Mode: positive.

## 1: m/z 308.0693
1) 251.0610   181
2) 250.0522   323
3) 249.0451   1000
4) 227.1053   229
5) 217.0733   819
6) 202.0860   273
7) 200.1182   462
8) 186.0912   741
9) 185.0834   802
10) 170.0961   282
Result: Formula C13H13N3O4S ([M+H]+), rings plus double bonds: 9. No structure assigned. RT 576 s.
Annotated peaks: 186.0912 C12H12NO+; 200.1182 C12H14N3+; 202.0860 C12H12NO2+; 250.0522 C12H12NO3S+ (CH2N2O lost)

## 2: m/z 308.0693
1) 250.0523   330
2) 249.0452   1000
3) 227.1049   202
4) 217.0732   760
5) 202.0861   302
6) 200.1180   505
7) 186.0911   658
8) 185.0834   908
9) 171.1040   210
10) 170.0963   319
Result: Level 4: C13H13N3O4S | [M+H]+. RT 577 s.
Annotated peaks: 186.0911 C12H12NO+; 200.1180 C12H14N3+; 202.0861 C12H12NO2+; 250.0523 C12H12NO3S+ (CH2N2O lost)

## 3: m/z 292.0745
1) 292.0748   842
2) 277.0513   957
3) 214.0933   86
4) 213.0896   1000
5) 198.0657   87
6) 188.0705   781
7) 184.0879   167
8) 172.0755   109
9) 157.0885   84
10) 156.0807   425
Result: C13H14N3O3S+; most likely C13H13N3O3S as [M+H]+. No structure assigned. RT 577 s.
Annotated peaks: 156.0807 C11H10N+; 172.0755 C11H10NO+; 184.0879 C11H10N3+; 188.0705 C11H10NO2+; 198.0657 C11H8N3O+ (C2H6O2S lost); 292.0748 C13H14N3O3S+ (precursor)

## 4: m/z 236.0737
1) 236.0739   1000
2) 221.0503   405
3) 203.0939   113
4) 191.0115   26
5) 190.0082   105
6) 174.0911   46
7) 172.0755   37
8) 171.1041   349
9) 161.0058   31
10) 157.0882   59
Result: Composition C12H14NO2S+; not identified further. Likely class: Naphthalenes. RT 576 s.
Annotated peaks: 161.0058 C9H5OS+ (C3H9NO lost); 172.0755 C11H10NO+ (CH4OS lost)

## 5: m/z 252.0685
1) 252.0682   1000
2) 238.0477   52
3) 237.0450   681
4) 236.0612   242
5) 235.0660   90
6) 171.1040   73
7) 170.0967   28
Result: C12H14NO3S+; most likely C12H13NO3S as [M+H]+. No structure assigned. Likely class: Naphthalenes. RT 576 s.
Chance of each structure for C12H13NO3S [M+H]+: Dansyl acid, CN(C)c1cccc2c(S(=O)(=O)O)cccc12 32%; 5-(dimethylamino)-2-naphthalenesulfonic acid, CN(C)c1cccc2cc(S(=O)(=O)O)ccc12 3%; none of these 65%

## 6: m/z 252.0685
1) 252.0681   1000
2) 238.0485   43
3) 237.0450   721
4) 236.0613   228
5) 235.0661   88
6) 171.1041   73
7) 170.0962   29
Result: C12H14NO3S+; most likely C12H13NO3S as [M+H]+. No structure assigned. RT 577 s.
Chance of each structure for C12H13NO3S [M+H]+: Dansyl acid, CN(C)c1cccc2c(S(=O)(=O)O)cccc12 32%; 5-(dimethylamino)-2-naphthalenesulfonic acid, CN(C)c1cccc2cc(S(=O)(=O)O)ccc12 3%; none of these 65%

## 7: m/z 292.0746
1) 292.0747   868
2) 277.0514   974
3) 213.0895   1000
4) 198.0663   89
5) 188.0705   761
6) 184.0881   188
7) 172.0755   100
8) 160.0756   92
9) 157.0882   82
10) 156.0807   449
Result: C13H14N3O3S+; most likely C13H13N3O3S as [M+H]+. No structure assigned. RT 576 s.
Annotated peaks: 156.0807 C11H10N+; 160.0756 C10H10NO+; 172.0755 C11H10NO+; 184.0881 C11H10N3+; 188.0705 C11H10NO2+; 198.0663 C11H8N3O+ (C2H6O2S lost); 292.0747 C13H14N3O3S+ (precursor)

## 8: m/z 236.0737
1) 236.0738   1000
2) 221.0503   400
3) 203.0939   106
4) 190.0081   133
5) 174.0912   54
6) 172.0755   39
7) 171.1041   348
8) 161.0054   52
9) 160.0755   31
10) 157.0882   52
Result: Composition C12H14NO2S+; not identified further. Likely class: Naphthalenes. RT 577 s.
Annotated peaks: 160.0755 C10H10NO+ (C2H4OS lost); 161.0054 C9H5OS+ (C3H9NO lost); 172.0755 C11H10NO+ (CH4OS lost)

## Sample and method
Source given for the study: environmental samples
Material: fracking fluid
Method: carbonyl derivatization
Title: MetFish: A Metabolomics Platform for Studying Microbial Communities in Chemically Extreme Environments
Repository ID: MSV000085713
